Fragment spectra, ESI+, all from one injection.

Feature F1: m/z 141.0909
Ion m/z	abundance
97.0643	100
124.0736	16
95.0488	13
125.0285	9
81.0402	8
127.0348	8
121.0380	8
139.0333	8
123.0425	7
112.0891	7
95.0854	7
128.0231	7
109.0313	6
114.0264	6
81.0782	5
The ion is C8H13O2+. RT 0.5 min.
Peak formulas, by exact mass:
- 95.0488 C6H7O+ (loss of C2H6O)
- 95.0854 C7H11+ (loss of CH2O2)
- 97.0643 C6H9O+ (loss of C2H4O)

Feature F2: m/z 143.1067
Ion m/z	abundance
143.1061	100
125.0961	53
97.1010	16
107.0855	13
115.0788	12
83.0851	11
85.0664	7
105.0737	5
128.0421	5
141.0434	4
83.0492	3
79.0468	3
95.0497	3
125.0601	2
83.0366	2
C8H15O2+; most likely C8H14O2 as [M+H]+. No structure assigned. RT 0.8 min.
Peak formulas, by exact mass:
- 83.0492 C5H7O+ (loss of C3H8O)
- 83.0851 C6H11+ (loss of C2H4O2)
- 95.0497 C6H7O+ (loss of C2H8O)
- 97.1010 C7H13+ (loss of CH2O2)
- 107.0855 C8H11+ (loss of 2 H2O)
- 125.0961 C8H13O+ (loss of H2O)
- 143.1061 precursor
Possible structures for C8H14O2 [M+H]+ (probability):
- CCCC1CCCC(=O)O1 27%
- gamma-Octanolactone, CCCCC1CCC(=O)O1 9%
- ethyl 3-hexenoate, CCC=CCC(=O)OCC 4%
- other 60%

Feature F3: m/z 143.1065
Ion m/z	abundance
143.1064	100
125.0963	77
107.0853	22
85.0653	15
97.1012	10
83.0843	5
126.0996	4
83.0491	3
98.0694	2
C8H15O2+; most likely C8H14O2 as [M+H]+. No structure assigned. RT 0.9 min.
Peak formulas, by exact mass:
- 85.0653 C5H9O+ (loss of C3H6O)
- 97.1012 C7H13+ (loss of CH2O2)
- 107.0853 C8H11+ (loss of 2 H2O)
- 125.0963 C8H13O+ (loss of H2O)
- 143.1064 precursor

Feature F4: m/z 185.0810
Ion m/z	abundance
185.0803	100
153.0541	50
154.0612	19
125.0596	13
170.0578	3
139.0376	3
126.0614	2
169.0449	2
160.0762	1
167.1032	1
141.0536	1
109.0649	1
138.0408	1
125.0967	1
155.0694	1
Putatively 3,4,5-Trimethoxyphenol (C9H12O4, [M+H]+): COc1cc(O)cc(OC)c1OC. RT 2.0 min.
Peak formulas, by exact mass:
- 125.0596 C7H9O2+ (loss of C2H4O2)
- 153.0541 C8H9O3+ (loss of CH4O)
- 154.0612 C8H10O3+•
- 155.0694 C8H11O3+ (loss of CH2O)
- 185.0803 precursor

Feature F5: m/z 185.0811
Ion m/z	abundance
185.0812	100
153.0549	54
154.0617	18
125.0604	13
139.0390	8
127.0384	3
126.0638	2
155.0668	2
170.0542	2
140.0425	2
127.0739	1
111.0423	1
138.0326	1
[M+H]+, C9H12O4, COc1cc(O)cc(OC)c1OC, 3,4,5-Trimethoxyphenol [level 2]. RT 2.0 min.
Peak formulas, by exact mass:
- 125.0604 C7H9O2+ (loss of C2H4O2)
- 127.0384 C6H7O3+ (loss of C3H6O)
- 139.0390 C7H7O3+ (loss of C2H6O)
- 153.0549 C8H9O3+ (loss of CH4O)
- 154.0617 C8H10O3+•
- 185.0812 precursor

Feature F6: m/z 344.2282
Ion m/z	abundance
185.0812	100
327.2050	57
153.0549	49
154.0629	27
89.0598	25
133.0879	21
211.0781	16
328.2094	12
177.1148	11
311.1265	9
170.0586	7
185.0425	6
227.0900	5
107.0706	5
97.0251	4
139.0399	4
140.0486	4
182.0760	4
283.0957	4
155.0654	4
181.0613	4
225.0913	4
The ion is C14H34NO8+. RT 2.0 min.
Peak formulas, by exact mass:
- 89.0598 C4H9O2+
- 107.0706 C4H11O3+
- 153.0549 C8H9O3+
- 154.0629 C8H10O3+•
- 177.1148 C11H15NO+•
- 185.0812 C9H13O4+

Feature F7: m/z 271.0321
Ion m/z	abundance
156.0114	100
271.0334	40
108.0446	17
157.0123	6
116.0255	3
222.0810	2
Neutral formula C9H10N4O2S2 ([M+H]+); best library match sulfamethizole, SMILES Cc1nnc(NS(=O)(=O)c2ccc(N)cc2)s1. RT 2.1 min.
Peak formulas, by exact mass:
- 108.0446 C6H6NO+
- 156.0114 C6H6NO2S+ (*S(=O)(=O)c1ccc(N)cc1)
- 271.0334 precursor

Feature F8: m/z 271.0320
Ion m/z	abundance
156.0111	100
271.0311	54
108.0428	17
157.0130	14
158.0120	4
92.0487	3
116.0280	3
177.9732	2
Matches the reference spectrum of sulfamethizole. Formula C9H10N4O2S2, ion [M+H]+, structure Cc1nnc(NS(=O)(=O)c2ccc(N)cc2)s1. RT 2.1 min.
Peak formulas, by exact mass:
- 92.0487 C6H6N+ (*c1ccc(N)cc1)
- 108.0428 C4H4N4+•
- 116.0280 C3H6N3S+
- 156.0111 C6H6NO2S+ (*S(=O)(=O)c1ccc(N)cc1)
- 271.0311 precursor
